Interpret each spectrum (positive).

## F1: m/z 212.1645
MAIN PEAKS, > 10 %:
55.0549 [C4H7+]	57.0706 [C4H9+]	67.0548 [C5H7+]	69.0704 [C5H9+]	79.0547 [C6H7+]	81.0703 [C6H9+]	83.0860 [C6H11+]	93.0702 [C7H9+]	95.0858 [C7H11+]	97.0651 [C6H9O+]	107.0857 [C8H11+]	111.0806 [C7H11O+]	121.1012 [C9H13+ loss of C3H9NO2]	149.1324 [C11H17+ loss of CH5NO2]	166.1589 [C11H20N+ loss of CH2O2]	167.1428 [C11H19O+ loss of CH3NO]	184.1694	212.1642 [precursor]
Assignment: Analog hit: Dodecanedioic acid | O=C(O)CCCCCCCCCCC(=O)O | [M+H-H2O]+ | delta -0.9840 | +HN -O. Ion formula C12H22NO2+. Suggests O replaced by NH (such as acid to amide). Treat the relationship as a lead only. Observed at 152 s.

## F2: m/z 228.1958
OTHER PEAKS, ≤ 10 %:
79.0547 [C6H7+]	107.0858 [C8H11+]	111.0807 [C7H11O+]
MAIN PEAKS, > 10 %:
55.0550 [C4H7+]	67.0548 [C5H7+]	69.0705 [C5H9+]	81.0704 [C6H9+]	83.0860 [C6H11+]	93.0702 [C7H9+]	95.0859 [C7H11+]	97.1015 [C7H13+]	109.1014 [C8H13+]	119.0856 [C9H11+]	133.1012 [C10H13+ loss of C3H13NO2]	175.1480 [C13H19+ loss of 2 H2O + NH3]	193.1586 [C13H21O+ loss of H2O + NH3]	211.1692 [C13H23O2+ loss of NH3]	228.1957 [precursor]
Assignment: Ion formula probably C13H26NO2+. Estimated probability 0.83. Observed at 160 s.

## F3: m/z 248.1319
OTHER PEAKS, ≤ 10 %:
55.0549 [C4H7+]	57.0342 [C3H5O+]	61.0113	69.0704 [C5H9+]	71.0861 [C5H11+]	81.0704 [C6H9+]	97.1016 [C7H13+]	105.0007 [C3H5O2S+]	160.0868	230.1389
MAIN PEAKS, > 10 %:
67.0548 [C5H7+]	76.0221 [C2H6NS+]	89.0059 [C3H5OS+]	109.1014 [C8H13+]	122.0271 [C3H8NO2S+]	127.1117 [C8H15O+]	159.0836 [C8H15OS+ loss of C3H7NO2]	248.1292 [precursor]
Assignment: Ion C11H22NO3S+, likely [M+H]+ of C11H21NO3S; structure open. Estimated probability 0.99. Observed at 143 s.
Structure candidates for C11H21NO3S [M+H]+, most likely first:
16% CCCCCC(=O)CCSCC(N)C(=O)O (in silico)
84% something else

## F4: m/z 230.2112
MAIN PEAKS, > 10 %:
55.0549 [C4H7+]	57.0706 [C4H9+]	67.0548 [C5H7+]	69.0705 [C5H9+]	81.0704 [C6H9+]	83.0860 [C6H11+]	93.0702 [C7H9+]	95.0859 [C7H11+]	97.0651 [C6H9O+]	97.1015 [C7H13+]	107.0857 [C8H11+]	109.1013 [C8H13+]	121.1012 [C9H13+]	135.1167 [C10H15+ loss of C3H13NO2]	177.1636 [C13H21+ loss of 2 H2O + NH3]	195.1743 [C13H23O+ loss of H2O + NH3]	212.2005 [C13H26NO+ loss of H2O]	230.2112 [precursor]
Assignment: Ion C13H28NO2+, likely [M+H]+ of C13H27NO2; structure open. Estimated probability 0.82. Observed at 157 s.
Structure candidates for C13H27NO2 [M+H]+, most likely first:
7% NC(=O)CCCCCCCCCCCCO (in silico)
5% 13-amino-tridecanoic acid, NCCCCCCCCCCCCC(=O)O
5% 12-aminotridecanoic acid, CC(N)CCCCCCCCCCC(=O)O
83% something else

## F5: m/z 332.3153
OTHER PEAKS, ≤ 10 %:
55.0549 [C4H7+]	58.0659	60.0451	67.0548 [C5H7+]	69.0705 [C5H9+]	71.0861 [C5H11+]	81.0704 [C6H9+]	85.1016 [C6H13+]	93.0701 [C7H9+]	95.0858 [C7H11+]	271.2820	314.3051 [C19H40NO2+ loss of H2O]
MAIN PEAKS, > 10 %:
57.0706 [C4H9+]	70.0657	88.0761	102.0917	270.2787 [C17H36NO+ loss of C2H6O2]	332.3153 [precursor]
Assignment: Ion formula probably C19H42NO3+. Estimated probability 0.75. Observed at 165 s.

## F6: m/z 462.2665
MAIN PEAKS, > 10 %:
81.0703 [C6H9+]	93.0702 [C7H9+]	95.0858 [C7H11+]	105.0701 [C8H9+]	107.0857 [C8H11+]	119.0856 [C9H11+]	126.0219 [C2H8NO3S+]	145.1010 [C11H13+]	157.1010 [C12H13+]	159.1166 [C12H15+]	199.1479 [C15H19+]	208.0635 [C7H14NO4S+]	209.1321 [C16H17+]	227.1429	319.2411 [C24H31+]	337.2517 [C24H33O+]	338.2550	462.2662 [precursor]
Assignment: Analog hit: Taurocholic acid | CC(CCC(=O)NCCS(=O)(=O)O)C1CCC2C3C(O)CC4CC(O)CCC4(C)C3CC(O)C12C | [M+H-2H2O]+ | delta -18.0106 | -H2O. Ion formula C26H40NO4S+. Observed at 165 s.

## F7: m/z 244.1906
OTHER PEAKS, ≤ 10 %:
57.0705 [C4H9+]	67.0548 [C5H7+]	79.0547 [C6H7+]	93.0702 [C7H9+]	97.1015 [C7H13+]	107.0857 [C8H11+]	121.1012 [C9H13+]	198.1850 [C12H24NO+ loss of CH2O2]	208.1693 [C13H22NO+ loss of 2 H2O]
MAIN PEAKS, > 10 %:
55.0549 [C4H7+]	69.0704 [C5H9+]	81.0703 [C6H9+]	83.0860 [C6H11+]	95.0858 [C7H11+]	163.1479 [C12H19+ loss of CH7NO3]	180.1745 [C12H22N+ loss of CH2O2 + H2O]	226.1797 [C13H24NO2+ loss of H2O]	227.1831
Assignment: Ion C13H26NO3+, likely [M+H]+ of C13H25NO3; structure open. Estimated probability 0.98. Observed at 155 s.
Structure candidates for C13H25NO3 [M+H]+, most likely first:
21% 13-amino-13-oxotridecanoic acid, NC(=O)CCCCCCCCCCCC(=O)O (in silico)
79% something else

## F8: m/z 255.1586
OTHER PEAKS, ≤ 10 %:
67.0549 [C5H7+]	69.0705 [C5H9+]	81.0703 [C6H9+]	83.0859 [C6H11+]	107.0858 [C8H11+]	111.0807 [C7H11O+]	137.0960 [C9H13O+]	167.1429 [C11H19O+ loss of C3H4O3]
MAIN PEAKS, > 10 %:
57.0706 [C4H9+]	88.0761	95.0859 [C7H11+]	109.1014 [C8H13+]	139.0753 [C8H11O2+]	149.1324 [C11H17+]	151.1480 [C11H19+]	195.1379 [C12H19O2+ loss of C2H4O2]	196.1413	255.1583 [precursor]
Assignment: Ion formula C14H23O4+; adduct and structure open. Estimated probability 0.99. Observed at 165 s.

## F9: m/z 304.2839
OTHER PEAKS, ≤ 10 %:
55.0549 [C4H7+]	60.0451 [C2H6NO+]	69.0705 [C5H9+]	81.0704 [C6H9+]	85.1016 [C6H13+]	86.0604 [C4H8NO+]	113.0597 [C6H9O2+]	118.0864 [C5H12NO2+]	257.2662
MAIN PEAKS, > 10 %:
56.0502 [C3H6N+]	57.0706 [C4H9+]	58.0658 [C3H8N+]	71.0861 [C5H11+]	74.0606 [C3H8NO+]	88.0761 [C4H10NO+]	122.0812 [C4H12NO3+]	256.2629 [C16H34NO+ loss of CH4O2]	304.2839 [precursor]
Assignment: Ion formula C17H38NO3+; adduct and structure open. Likely class: Organonitrogen compounds. Estimated probability 0.97. Observed at 164 s.

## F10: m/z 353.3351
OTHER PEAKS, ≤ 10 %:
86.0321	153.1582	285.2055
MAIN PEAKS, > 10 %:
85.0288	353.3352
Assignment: Not annotated. Observed at 164 s.

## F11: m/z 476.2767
MAIN PEAKS, > 10 %:
55.0549 [C4H7+]	62.0607 [C2H8NO+]	67.0548 [C5H7+]	79.0547 [C6H7+]	81.0703 [C6H9+]	86.0968 [C5H12N+]	91.0546 [C7H7+]	93.0702 [C7H9+]	95.0858 [C7H11+]	98.9845 [H4O4P+]	105.0701 [C8H9+]	107.0858 [C8H11+]	184.0732 [C5H15NO4P+]	261.2206 [C18H29O+]	335.2577 [C21H35O3+]	336.2606	458.2661 [C23H41NO6P+ loss of H2O]	476.2783 [precursor]
Assignment: Ion formula C23H43NO7P+; adduct and structure open. Estimated probability 1.00. Observed at 163 s.

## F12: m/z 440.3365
OTHER PEAKS, ≤ 10 %:
55.0549 [C4H7+]	69.0704 [C5H9+]	79.0547 [C6H7+]	93.0702 [C7H9+]	107.0857 [C8H11+]	109.1014 [C8H13+]	121.1012 [C9H13+]	124.9998
MAIN PEAKS, > 10 %:
60.0815 [C3H10N+]	67.0548 [C5H7+]	81.0703 [C6H9+]	85.0288 [C4H5O2+]	86.0968 [C5H12N+]	95.0858 [C7H11+]	104.1073 [C5H14NO+]	184.0733 [C9H12O4+•]	422.3246	440.3357 [precursor]
Assignment: Fragments are those of a acylcarnitine. Mass fits CAR 18:2;O, C25H45NO5, as [M+H]+. Observed at 164 s.

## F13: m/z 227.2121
OTHER PEAKS, ≤ 10 %:
55.0549 [C4H7+]	56.0502 [C3H6N+]	69.0704 [C5H9+]	79.0547 [C6H7+]	83.0860 [C6H11+]	91.0546	93.0703 [C7H9+]	97.1015	105.0700	107.0857 [C8H11+]	109.1013 [C8H13+]	173.1323
MAIN PEAKS, > 10 %:
67.0548 [C5H7+]	81.0704 [C6H9+]	95.0859 [C7H11+]	210.1850 [C13H24NO+ loss of NH3]	211.1884	227.2115 [precursor]
Assignment: Ion formula C13H27N2O+; adduct and structure open. Estimated probability 0.95. Observed at 148 s.

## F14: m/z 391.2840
OTHER PEAKS, ≤ 10 %:
67.0549 [C5H7+]	91.0546 [C7H7+]	119.0856 [C9H11+]	167.0337 [C8H7O4+]
MAIN PEAKS, > 10 %:
57.0706 [C4H9+]	71.0861 [C5H11+]	81.0703 [C6H9+]	93.0702 [C7H9+]	95.0858 [C7H11+]	105.0701 [C8H9+]	107.0857 [C8H11+]	133.1012 [C10H13+]	145.1011 [C11H13+]	149.0232 [C8H5O3+]	159.1167 [C12H15+]	355.2621 [C24H35O2+ loss of 2 H2O]	356.2650	373.2730 [C24H37O3+ loss of H2O]
Assignment: Ion formula C24H39O4+; adduct and structure open. Likely class: Steroids and steroid derivatives. Estimated probability 1.00. Observed at 161 s.

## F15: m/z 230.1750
OTHER PEAKS, ≤ 10 %:
55.0549 [C4H7+]	57.0706 [C4H9+]	67.0548 [C5H7+]	95.0858 [C7H11+]	97.0651 [C6H9O+]	107.0858 [C8H11+]	111.0806 [C7H11O+]	167.1428 [C11H19O+ loss of CH5NO2]	184.1695 [C11H22NO+ loss of CH2O2]	194.1538 [C12H20NO+ loss of 2 H2O]
MAIN PEAKS, > 10 %:
69.0705 [C5H9+]	81.0704 [C6H9+]	83.0860 [C6H11+]	93.0702 [C7H9+]	149.1324 [C11H17+ loss of CH7NO3]	166.1589 [C11H20N+ loss of CH2O2 + H2O]	212.1642 [C12H22NO2+ loss of H2O]	213.1673
Assignment: Ion C12H24NO3+, likely [M+H]+ of C12H23NO3; structure open. Estimated probability 0.95. Observed at 152 s.
Structure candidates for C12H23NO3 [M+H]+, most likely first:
21% 12-amino-12-oxododecanoic acid, NC(=O)CCCCCCCCCCC(=O)O (in silico)
79% something else

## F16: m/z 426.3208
OTHER PEAKS, ≤ 10 %:
67.0548 [C5H7+]	93.0703 [C7H9+]	131.0856 [C10H11+]	133.1011 [C10H13+]	147.1168 [C11H15+]	199.1479 [C15H19+]
MAIN PEAKS, > 10 %:
81.0704 [C6H9+]	95.0858 [C7H11+]	105.0702 [C8H9+]	107.0858 [C8H11+]	119.0856 [C9H11+]	145.1011 [C11H13+]	159.1167 [C12H15+]	213.1635 [C16H21+]	355.2624 [C24H35O2+ loss of H9NO3]	356.2659	373.2730 [C24H37O3+ loss of 2 H2O + NH3]	374.2765
Assignment: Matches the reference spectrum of cholic acid. Formula C24H40O5, ion [M+NH4]+, structure CC(CCC(=O)O)C1CCC2C3C(O)CC4CC(O)CCC4(C)C3CC(O)C12C. Observed at 163 s.

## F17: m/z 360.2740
OTHER PEAKS, ≤ 10 %:
55.0549 [C4H7+]	60.0451 [C2H6NO+]	60.0815 [C3H10N+]	67.0548 [C5H7+]	69.0704 [C5H9+]	79.0548 [C6H7+]	81.0704 [C6H9+]	83.0860 [C6H11+]	86.0321	91.0546 [C7H7+]	93.0702 [C7H9+]	95.0858 [C7H11+]	105.0701 [C8H9+]	107.0857 [C8H11+]	115.0753	119.0857 [C9H11+]
MAIN PEAKS, > 10 %:
85.0288 [C4H5O2+]	360.2736 [precursor]
Assignment: CAR 12:0;O, C19H37NO5, [M+H]+; acylcarnitine by its class-specific fragments. Observed at 158 s.

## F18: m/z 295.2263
MAIN PEAKS, > 10 %:
55.0550 [C4H7+]	67.0548 [C5H7+]	69.0705 [C5H9+]	71.0861 [C5H11+]	79.0547 [C6H7+]	81.0703 [C6H9+]	83.0860 [C6H11+]	91.0546 [C7H7+]	93.0702 [C7H9+]	95.0859 [C7H11+]	97.1016 [C7H13+]	99.0807 [C6H11O+]	107.0857 [C8H11+]	109.1013 [C8H13+]	121.1013 [C9H13+]	151.1116 [C10H15O+]	277.2156 [C18H29O2+ loss of H2O]	295.2262 [precursor]
Assignment: Ion formula C18H31O3+; adduct and structure open. Estimated probability 1.00. Observed at 157 s.

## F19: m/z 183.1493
MAIN PEAKS, > 10 %:
55.0550 [C4H7+]	56.9430	57.0706 [C4H9+]	67.0549 [C5H7+]	69.0705 [C5H9+]	72.0814 [C4H10N+]	72.9377	81.0704 [C6H9+]	83.0496 [C5H7O+]	83.0860 [C6H11+]	93.0703 [C7H9+ loss of C3H10N2O]	95.0859 [C7H11+ loss of C3H8N2O]	100.0760 [C5H10NO+ loss of C5H9N]	113.9638	131.9743	136.0755	141.9586	154.0861
Assignment: Ion formula C10H19N2O+; adduct and structure open. Estimated probability 1.00. Observed at 154 s.

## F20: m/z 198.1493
MAIN PEAKS, > 10 %:
55.0550 [C4H7+]	57.0706 [C4H9+]	67.0549 [C5H7+]	69.0705 [C5H9+]	70.0657 [C4H8N+]	79.0547 [C6H7+]	81.0704 [C6H9+]	83.0860 [C6H11+]	91.0546 [C7H7+]	93.0702 [C7H9+]	95.0859 [C7H11+]	97.0651 [C6H9O+]	100.0760 [C5H10NO+ loss of C6H10O]	107.0858 [C8H11+ loss of C3H9NO2]	135.1168 [C10H15+ loss of CH5NO2]	152.1433 [C10H18N+ loss of CH2O2]	153.1273 [C10H17O+ loss of CH3NO]	198.1487 [precursor]
Assignment: Ion formula C11H20NO2+; adduct and structure open. Estimated probability 1.00. Observed at 149 s.

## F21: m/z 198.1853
MAIN PEAKS, > 10 %:
55.0549 [C4H7+]	57.0706 [C4H9+]	67.0548 [C5H7+]	69.0705 [C5H9+]	81.0704 [C6H9+]	83.0860 [C6H11+]	91.0546 [C7H7+]	93.0702 [C7H9+]	95.0859 [C7H11+]	97.0651 [C6H9O+]	97.1015 [C7H13+]	100.0760 [C5H10NO+ loss of C7H14]	107.0857 [C8H11+ loss of C4H13NO]	111.0806 [C7H11O+ loss of C5H13N]	121.1012 [C9H13+ loss of C3H11NO]	163.1480 [C12H19+ loss of H2O + NH3]	181.1584 [C12H21O+ loss of NH3]	198.1851 [precursor]
Assignment: Ion formula C12H24NO+; adduct and structure open. Likely class: Fatty Acyls. Estimated probability 1.00. Observed at 154 s.

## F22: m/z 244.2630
OTHER PEAKS, ≤ 10 %:
58.0739	85.1016 [C6H13+]	226.1787	226.2522 [C15H32N+ loss of H2O]
MAIN PEAKS, > 10 %:
57.0706 [C4H9+]	62.0607 [C2H8NO+]	71.0861 [C5H11+]	244.2630 [precursor]
Assignment: Ion C15H34NO+, likely [M+H]+ of C15H33NO; structure open. Estimated probability 0.99. Observed at 164 s.
Structure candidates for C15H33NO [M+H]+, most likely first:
16% 2-(tridecan-2-ylamino)ethanol, CCCCCCCCCCCC(C)NCCO
84% something else

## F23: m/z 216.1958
MAIN PEAKS, > 10 %:
55.0549 [C4H7+]	57.0706 [C4H9+]	67.0548 [C5H7+]	69.0705 [C5H9+]	81.0703 [C6H9+]	83.0860 [C6H11+]	93.0703 [C7H9+]	95.0858 [C7H11+]	97.0651 [C6H9O+]	97.1015 [C7H13+]	107.0858 [C8H11+]	111.0807 [C7H11O+]	121.1012 [C9H13+ loss of C3H13NO2]	125.0961	163.1479 [C12H19+ loss of 2 H2O + NH3]	181.1585 [C12H21O+ loss of H2O + NH3]	198.1851 [C12H24NO+ loss of H2O]	216.1954 [precursor]
Assignment: Ion formula C12H26NO2+; adduct and structure open. Estimated probability 1.00. Observed at 153 s.

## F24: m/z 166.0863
OTHER PEAKS, ≤ 10 %:
79.0547 [C6H7+ loss of C3H5NO2]	80.0499	91.0545	93.0703 [C7H9+ loss of C2H3NO2]	94.0655 [C6H8N+ loss of C3H4O2]	95.0734	102.9705	103.0545 [C8H7+ loss of CH5NO2]	107.0495	108.0446	121.0842	122.0602	124.0506
MAIN PEAKS, > 10 %:
84.9601	120.0808 [C8H10N+ loss of CH2O2]	123.0679 [C7H9NO+•]	151.0626 [C8H9NO2+•]	166.0861 [precursor]
Assignment: Ion C9H12NO2+, likely [M+H]+ of C9H11NO2; structure open. Estimated probability 0.95. Observed at 156 s.
Structure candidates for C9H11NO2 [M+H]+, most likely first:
48% Phenylalanine, NC(Cc1ccccc1)C(=O)O
52% something else

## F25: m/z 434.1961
MAIN PEAKS, > 10 %:
58.9957 [C2H3S+]	67.0548 [C5H7+]	71.0861 [C5H11+]	76.0220 [C2H6NS+]	84.0448 [C4H6NO+]	89.0059 [C3H5OS+]	99.0808 [C6H11O+]	109.1013 [C8H13+]	116.0165 [C4H6NOS+]	127.1117 [C8H15O+]	159.0836 [C8H15OS+]	162.0217 [C5H8NO3S+]	179.0483 [C5H11N2O3S+]	202.1259 [C10H20NOS+]	287.1417 [C13H23N2O3S+]	288.1486 [C16H20N2O3+•]	305.1522 [C13H25N2O4S+]	359.1627 [C16H27N2O5S+ loss of C2H5NO2]
Assignment: Ion C18H32N3O7S+, likely [M+H]+ of C18H31N3O7S; structure open. Likely class: Carboxylic acids and derivatives. Estimated probability 0.97. Observed at 144 s.
Structure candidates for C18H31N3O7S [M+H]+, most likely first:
21% CCCCCC(=O)CCSCC(NC(=O)CCC(N)C(=O)O)C(=O)NCC(=O)O (in silico)
79% something else

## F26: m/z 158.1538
OTHER PEAKS, ≤ 10 %:
56.0502 [C3H6N+]	69.0704 [C5H9+ loss of C4H11NO]	70.0657 [C4H8N+ loss of C5H12O]	72.0813 [C4H10N+ loss of C5H10O]	74.9380	84.0813 [C5H10N+ loss of C4H10O]	86.0969 [C5H12N+ loss of C4H8O]	103.0947	112.0759	112.1122 [C7H14N+ loss of C2H6O]	114.0914 [C6H12NO+ loss of C3H8]	115.9642	116.0709	117.9596	118.0653
MAIN PEAKS, > 10 %:
57.0706 [C4H9+]	102.0916 [C5H12NO+ loss of C4H8]	158.1538 [precursor]
Assignment: Ion C9H20NO+, likely [M+H]+ of C9H19NO; structure open. Estimated probability 0.96. Observed at 164 s.
Structure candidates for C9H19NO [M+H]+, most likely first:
12% N,N-dibutylformamide, CCCCN(C=O)CCCC
4% N-(2-methylpropyl)pentanamide, CCCCC(=O)NCC(C)C
84% something else

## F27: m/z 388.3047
OTHER PEAKS, ≤ 10 %:
55.0549 [C4H7+]	60.0815 [C3H10N+]	67.0548 [C5H7+]	69.0704 [C5H9+]	70.0657 [C4H8N+]	79.0546 [C6H7+]	81.0704 [C6H9+]	86.0322	91.0545 [C7H7+]	93.0703 [C7H9+]	95.0858 [C7H11+]	105.0701 [C8H9+]	107.0858 [C8H11+]	115.0868	133.1012 [C10H13+]	145.0497 [C6H9O4+]
MAIN PEAKS, > 10 %:
85.0288 [C4H5O2+]	388.3051 [precursor]
Assignment: Lipid: CAR 14:0;O (C21H41NO5, [M+H]+). Observed at 165 s.

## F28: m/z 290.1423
OTHER PEAKS, ≤ 10 %:
76.0220 [C2H6NS+]	107.0857 [C8H11+]	186.1489 [C10H20NO2+]	258.1153 [C12H20NO3S+ loss of CH4O]
MAIN PEAKS, > 10 %:
56.0502 [C3H6N+]	58.9957 [C2H3S+]	67.0548 [C5H7+]	86.0064 [C3H4NS+]	91.0546 [C7H7+]	93.0703 [C7H9+]	97.0110 [C5H5S+]	109.1013 [C8H13+]	132.0114 [C4H6NO2S+]	135.0804 [C9H11O+]	154.1225 [C9H16NO+]	212.1102 [C11H18NOS+ loss of C2H6O3]	273.1153 [C13H21O4S+ loss of NH3]	290.1416 [precursor]
Assignment: Ion C13H24NO4S+, likely [M+H]+ of C13H23NO4S; structure open. Estimated probability 0.99. Observed at 146 s.
Structure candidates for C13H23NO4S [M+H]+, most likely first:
19% COC(=O)CCCCCCCC1NC(C(=O)O)CS1 (in silico)
81% something else

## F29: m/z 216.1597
MAIN PEAKS, > 10 %:
55.0550 [C4H7+]	67.0549 [C5H7+]	69.0704 [C5H9+]	70.0657 [C4H8N+]	72.0813 [C4H10N+]	81.0703 [C6H9+]	91.0546 [C7H7+]	93.0702 [C7H9+]	95.0859 [C7H11+]	107.0858 [C8H11+]	126.0914 [C7H12NO+ loss of C4H10O2]	135.1166 [C10H15+ loss of CH7NO3]	152.1434 [C10H18N+ loss of CH2O2 + H2O]	170.0815	198.1123	198.1487 [C11H20NO2+ loss of H2O]	199.1516	200.1282 [C10H18NO3+ loss of CH4]
Assignment: Ion formula C11H22NO3+; adduct and structure open. Estimated probability 0.96. Observed at 149 s.
Structure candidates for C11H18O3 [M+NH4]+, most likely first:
10% CC12CCC(C(=O)O)(CC1O)C2(C)C
90% something else

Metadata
Organism or sample type: Mus musculus
Mass spectrometer: Q Exactive Plus
Sample: strain: C3H/HeJ; time: 17 days after infection; treatment: infected, carnitine; method: C8 column, positive mode, Q Exactive Plus; material: oesophagus; health: acute Chagas disease
Project: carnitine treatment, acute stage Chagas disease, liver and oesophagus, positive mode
